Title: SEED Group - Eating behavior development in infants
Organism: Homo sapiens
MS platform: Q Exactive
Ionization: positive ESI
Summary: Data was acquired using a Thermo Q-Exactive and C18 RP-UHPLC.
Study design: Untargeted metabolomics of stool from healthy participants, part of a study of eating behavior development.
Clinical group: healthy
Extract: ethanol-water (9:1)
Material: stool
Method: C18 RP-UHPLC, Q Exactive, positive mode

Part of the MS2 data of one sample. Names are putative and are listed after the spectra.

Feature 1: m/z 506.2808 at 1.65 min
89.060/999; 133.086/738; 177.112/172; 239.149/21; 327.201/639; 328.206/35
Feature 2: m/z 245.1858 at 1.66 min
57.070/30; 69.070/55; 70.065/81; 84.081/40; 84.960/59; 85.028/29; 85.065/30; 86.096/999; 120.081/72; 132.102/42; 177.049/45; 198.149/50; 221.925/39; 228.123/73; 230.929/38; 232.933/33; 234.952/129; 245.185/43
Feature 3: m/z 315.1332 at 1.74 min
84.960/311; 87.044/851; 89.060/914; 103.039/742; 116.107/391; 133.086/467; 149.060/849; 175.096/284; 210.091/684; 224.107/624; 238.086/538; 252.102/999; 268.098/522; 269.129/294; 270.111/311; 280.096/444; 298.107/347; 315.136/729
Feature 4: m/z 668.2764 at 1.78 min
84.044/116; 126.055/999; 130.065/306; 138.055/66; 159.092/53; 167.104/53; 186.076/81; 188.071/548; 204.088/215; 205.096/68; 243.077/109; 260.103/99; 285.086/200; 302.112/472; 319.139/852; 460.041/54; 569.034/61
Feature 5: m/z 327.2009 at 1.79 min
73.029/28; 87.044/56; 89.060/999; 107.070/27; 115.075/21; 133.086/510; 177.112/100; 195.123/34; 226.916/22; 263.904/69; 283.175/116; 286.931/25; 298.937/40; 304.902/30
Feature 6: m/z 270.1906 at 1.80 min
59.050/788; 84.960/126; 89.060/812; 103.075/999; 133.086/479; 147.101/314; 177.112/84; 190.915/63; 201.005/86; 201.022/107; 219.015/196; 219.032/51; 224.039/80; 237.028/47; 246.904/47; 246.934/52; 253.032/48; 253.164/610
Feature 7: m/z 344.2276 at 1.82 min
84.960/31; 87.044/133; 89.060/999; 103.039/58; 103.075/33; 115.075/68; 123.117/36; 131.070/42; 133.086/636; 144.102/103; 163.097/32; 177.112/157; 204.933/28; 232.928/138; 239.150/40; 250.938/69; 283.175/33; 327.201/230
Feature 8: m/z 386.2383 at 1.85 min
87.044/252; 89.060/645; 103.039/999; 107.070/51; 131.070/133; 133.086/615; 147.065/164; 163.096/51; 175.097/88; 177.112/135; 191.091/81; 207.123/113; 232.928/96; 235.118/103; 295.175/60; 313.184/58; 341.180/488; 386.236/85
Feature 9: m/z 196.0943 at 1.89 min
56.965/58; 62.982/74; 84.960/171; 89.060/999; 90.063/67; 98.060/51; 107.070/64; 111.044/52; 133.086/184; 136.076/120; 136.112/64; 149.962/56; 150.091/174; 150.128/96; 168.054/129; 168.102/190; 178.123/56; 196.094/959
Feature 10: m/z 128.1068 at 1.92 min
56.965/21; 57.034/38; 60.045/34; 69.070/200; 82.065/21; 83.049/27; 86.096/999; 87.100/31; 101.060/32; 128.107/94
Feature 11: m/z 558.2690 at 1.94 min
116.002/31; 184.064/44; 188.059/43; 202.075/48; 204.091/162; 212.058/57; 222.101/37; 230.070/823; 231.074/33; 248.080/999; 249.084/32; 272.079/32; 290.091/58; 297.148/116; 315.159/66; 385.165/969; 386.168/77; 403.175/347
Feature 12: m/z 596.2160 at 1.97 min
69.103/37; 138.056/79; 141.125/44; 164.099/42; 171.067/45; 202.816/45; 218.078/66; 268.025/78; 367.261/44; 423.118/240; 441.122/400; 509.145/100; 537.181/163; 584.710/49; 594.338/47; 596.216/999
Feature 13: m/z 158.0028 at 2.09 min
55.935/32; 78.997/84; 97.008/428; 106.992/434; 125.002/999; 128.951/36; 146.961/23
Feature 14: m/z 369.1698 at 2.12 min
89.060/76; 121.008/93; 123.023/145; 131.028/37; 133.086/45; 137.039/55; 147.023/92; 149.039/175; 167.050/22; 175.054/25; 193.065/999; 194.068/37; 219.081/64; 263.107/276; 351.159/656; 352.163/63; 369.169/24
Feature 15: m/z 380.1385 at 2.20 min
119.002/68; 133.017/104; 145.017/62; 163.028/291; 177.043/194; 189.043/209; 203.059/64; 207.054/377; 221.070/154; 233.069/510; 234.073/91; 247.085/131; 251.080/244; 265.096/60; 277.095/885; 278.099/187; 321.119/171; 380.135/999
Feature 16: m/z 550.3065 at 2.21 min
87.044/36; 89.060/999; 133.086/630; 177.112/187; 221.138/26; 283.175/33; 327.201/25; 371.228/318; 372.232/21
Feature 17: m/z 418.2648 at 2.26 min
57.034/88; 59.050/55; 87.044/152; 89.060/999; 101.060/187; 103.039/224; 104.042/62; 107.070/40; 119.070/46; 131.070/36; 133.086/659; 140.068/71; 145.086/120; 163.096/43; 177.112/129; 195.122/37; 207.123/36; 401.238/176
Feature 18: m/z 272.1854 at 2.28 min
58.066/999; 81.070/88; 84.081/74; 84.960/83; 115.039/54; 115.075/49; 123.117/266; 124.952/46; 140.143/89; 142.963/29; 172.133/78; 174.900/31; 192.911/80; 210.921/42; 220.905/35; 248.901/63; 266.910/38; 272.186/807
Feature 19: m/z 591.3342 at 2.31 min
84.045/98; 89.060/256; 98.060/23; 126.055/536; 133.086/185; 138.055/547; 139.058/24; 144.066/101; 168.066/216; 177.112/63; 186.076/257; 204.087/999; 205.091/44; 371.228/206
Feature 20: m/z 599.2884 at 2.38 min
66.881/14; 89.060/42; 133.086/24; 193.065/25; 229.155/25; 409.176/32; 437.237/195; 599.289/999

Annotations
1 (506.2808): Likely formula C20H40O13 ([M+NH4]+, ion C20H44NO13+). Likely class: Organooxygen compounds. Estimated probability 0.96.
Assigned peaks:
- 89.060 C4H9O2+
- 177.112 C8H17O4+
- 327.201 C14H31O8+
Ranked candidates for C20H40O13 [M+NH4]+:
- OCCOCCOCCOCCOCCOCCOCCOC1OC(CO)C(O)C(O)C1O (in silico) (0.20)
- not listed (0.80)
2 (245.1858): Likely formula C12H24N2O3 ([M+H]+, ion C12H25N2O3+). Likely class: Carboxylic acids and derivatives.
Assigned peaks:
- 69.070 C5H9+
- 70.065 C4H8N+
- 86.096 C5H12N+
- 120.081 C8H10N+
- 132.102 C6H14NO2+
- 198.149 C11H20NO2+ loss of CH5NO
- 245.185 C12H25N2O3+ precursor
Ranked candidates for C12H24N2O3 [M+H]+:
- Leucylleucine, CC(C)CC(N)C(=O)NC(CC(C)C)C(=O)O (0.10)
- H-Leu-Ile-OH, CCC(C)C(NC(=O)C(N)CC(C)C)C(=O)O (0.08)
- H-Ile-Leu-OH, CCC(C)C(N)C(=O)NC(CC(C)C)C(=O)O (0.04)
- not listed (0.78)
3 (315.1332): Not annotated.
4 (668.2764): Likely formula C29H41N5O13 ([M+H]+, ion C29H42N5O13+).
Assigned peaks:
- 84.044 C4H6NO+
- 126.055 C6H8NO2+
- 130.065 C9H8N+
- 138.055 C7H8NO2+
- 159.092 C10H11N2+
- 167.104 C5H15N2O4+
- 188.071 C11H10NO2+
- 243.077 C13H11N2O3+
- 260.103 C13H14N3O3+
- 285.086 C15H13N2O4+
- 302.112 C12H18N2O7+•
5 (327.2009): Best structure, with high confidence: heptaethylene glycol, OCCOCCOCCOCCOCCOCCOCCO (C14H30O8, [M+H]+). Likely class: Organooxygen compounds. Estimated probability 0.98.
Assigned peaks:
- 87.044 C4H7O2+
- 89.060 C4H9O2+ (piece *CCOCCO)
- 177.112 C8H17O4+ (piece *CCOCCOCCOCCO)
- 283.175 C12H27O7+ loss of C2H4O
Ranked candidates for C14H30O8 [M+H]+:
- heptaethylene glycol, OCCOCCOCCOCCOCCOCCOCCO (0.98)
- not listed (0.02)
6 (270.1906): Best structure, with high confidence: 2,5,8,11,14-Pentaoxahexadecan-16-ol, COCCOCCOCCOCCOCCO (C11H24O6, [M+NH4]+). Likely class: Organooxygen compounds. Estimated probability 0.90.
Assigned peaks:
- 59.050 C3H7O+
- 89.060 C4H9O2+
- 103.075 C5H11O2+ (piece *CCOCCOC)
- 147.101 C7H15O3+ (piece *CCOCCOCCOC)
- 177.112 C8H17O4+ loss of C3H11NO2
- 253.164 C11H25O6+ loss of NH3
Ranked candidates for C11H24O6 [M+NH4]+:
- 2,5,8,11,14-Pentaoxahexadecan-16-ol, COCCOCCOCCOCCOCCO (0.90)
- not listed (0.10)
7 (344.2276): Best structure, with high confidence: heptaethylene glycol, OCCOCCOCCOCCOCCOCCOCCO (C14H30O8, [M+NH4]+). Likely class: Organooxygen compounds.
Assigned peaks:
- 87.044 C4H7O2+
- 89.060 C4H9O2+ (piece *CCOCCO)
- 103.039 C4H7O3+
- 115.075 C6H11O2+
- 131.070 C6H11O3+
- 177.112 C8H17O4+ (piece *CCOCCOCCOCCO)
- 327.201 C14H31O8+ loss of NH3
Ranked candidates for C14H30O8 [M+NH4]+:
- heptaethylene glycol, OCCOCCOCCOCCOCCOCCOCCO (0.93)
- not listed (0.07)
8 (386.2383): Likely formula C16H32O9 ([M+NH4]+, ion C16H36NO9+).
Assigned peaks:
- 87.044 C4H7O2+
- 89.060 C4H9O2+
- 103.039 C4H7O3+
- 107.070 C4H11O3+
- 131.070 C6H11O3+
- 147.065 C6H11O4+
- 163.096 C7H15O4+
- 175.097 C8H15O4+
- 177.112 C8H17O4+
- 191.091 C8H15O5+
- 207.123 C9H19O5+
- 295.175 C13H27O7+ loss of C3H9NO2
- 341.180 C14H29O9+ loss of C2H7N
- 386.236 C16H36NO9+ precursor
Ranked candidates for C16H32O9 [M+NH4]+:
- CCOC(=O)COCCOCCOCCOCCOCCOCCO (0.14)
- not listed (0.86)
9 (196.0943): Likely formula C8H15NO3 ([M+Na]+, ion C8H15NNaO3+). Likely class: Carboxylic acids and derivatives. This ion alone may not settle the call.
Assigned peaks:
- 89.060 C4H9O2+
- 98.060 C5H8NO+ loss of C3H7NaO2
- 107.070 C4H11O3+ loss of C4H4NNa
- 111.044 C6H7O2+ loss of C2H8NNaO
- 136.076 C8H10NO+ loss of H5NaO2
- 196.094 C8H15NNaO3+ precursor
10 (128.1068): Ion formula C7H14NO+; adduct and structure open.
Assigned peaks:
- 69.070 C5H9+ loss of C2H5NO
- 86.096 C5H12N+ loss of C2H2O
- 128.107 C7H14NO+ precursor
Ranked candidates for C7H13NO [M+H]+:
- N-pent-4-enylacetamide, C=CCCCNC(C)=O (0.08)
- N-[(E)-pent-2-en-2-yl]acetamide, CCC=C(C)NC(C)=O (0.03)
- not listed (0.89)
11 (558.2690): No confident match or formula.
12 (596.2160): No confident match or formula.
13 (158.0028): Unassigned.
14 (369.1698): Precursor ion composition C22H25O5+; no structure assigned.
Assigned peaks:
- 193.065 C14H9O+
- 219.081 C16H11O+
- 263.107 C18H15O2+
- 351.159 C22H23O4+ loss of H2O
- 369.169 C22H25O5+ precursor
15 (380.1385): Unknown.
16 (550.3065): Likely formula C22H44O14 ([M+NH4]+, ion C22H48NO14+). Likely class: Organooxygen compounds.
Assigned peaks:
- 89.060 C4H9O2+
- 177.112 C8H17O4+
- 371.228 C16H35O9+
Ranked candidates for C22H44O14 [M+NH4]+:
- OCCOCCOCCOCCOCCOCCOCCOCCOC1OC(CO)C(O)C(O)C1O (in silico) (0.20)
- not listed (0.80)
17 (418.2648): Likely formula C17H36O10 ([M+NH4]+, ion C17H40NO10+).
Assigned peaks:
- 57.034 C3H5O+
- 59.050 C3H7O+
- 87.044 C4H7O2+
- 89.060 C4H9O2+
- 101.060 C5H9O2+
- 103.039 C4H7O3+
- 107.070 C4H11O3+
- 119.070 C5H11O3+
- 145.086 C7H13O3+
- 163.096 C7H15O4+
- 177.112 C8H17O4+
- 401.238 C17H37O10+ loss of NH3
18 (272.1854): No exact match. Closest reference: 2,2,6,6-Tetramethyl-4-piperidinyl methacrylate, C=C(C)C(=O)OC1CC(C)(C)NC(C)(C)C1 ([M+H]+ 226.1802), shifted by +46.0055 (+CH2O2). Formula C14H25NO4, [M+H]+. The scaffold is a hypothesis.
Assigned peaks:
- 58.066 C3H8N+
- 81.070 C6H9+
- 84.081 C5H10N+
- 115.039 C5H7O3+
- 115.075 C6H11O2+
- 123.117 C9H15+
- 140.143 C9H18N+
- 272.186 C14H26NO4+ precursor
19 (591.3342): Likely formula C24H47NO14 ([M+NH4]+, ion C24H51N2O14+). Likely class: Organooxygen compounds. Estimated probability 0.91.
Assigned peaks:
- 84.045 C4H6NO+
- 89.060 C4H9O2+
- 126.055 C6H8NO2+
- 138.055 C7H8NO2+
- 144.066 C6H10NO3+
- 168.066 C8H10NO3+
- 177.112 C8H17O4+
- 186.076 C8H12NO4+
- 204.087 C8H14NO5+
- 371.228 C16H35O9+
Ranked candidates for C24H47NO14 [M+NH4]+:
- CC(=O)NC1C(OCCOCCOCCOCCOCCOCCOCCOCCO)OC(CO)C(O)C1O (in silico) (0.16)
- not listed (0.84)
20 (599.2884): Likely formula C24H48O15 ([M+Na]+, ion C24H48NaO15+). Likely class: Organooxygen compounds. This ion alone may not settle the call. Estimated probability 0.91.
Assigned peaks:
- 89.060 C4H9O2+
- 193.065 C14H9O+
- 437.237 C18H38NaO10+
- 599.289 C24H48NaO15+ precursor
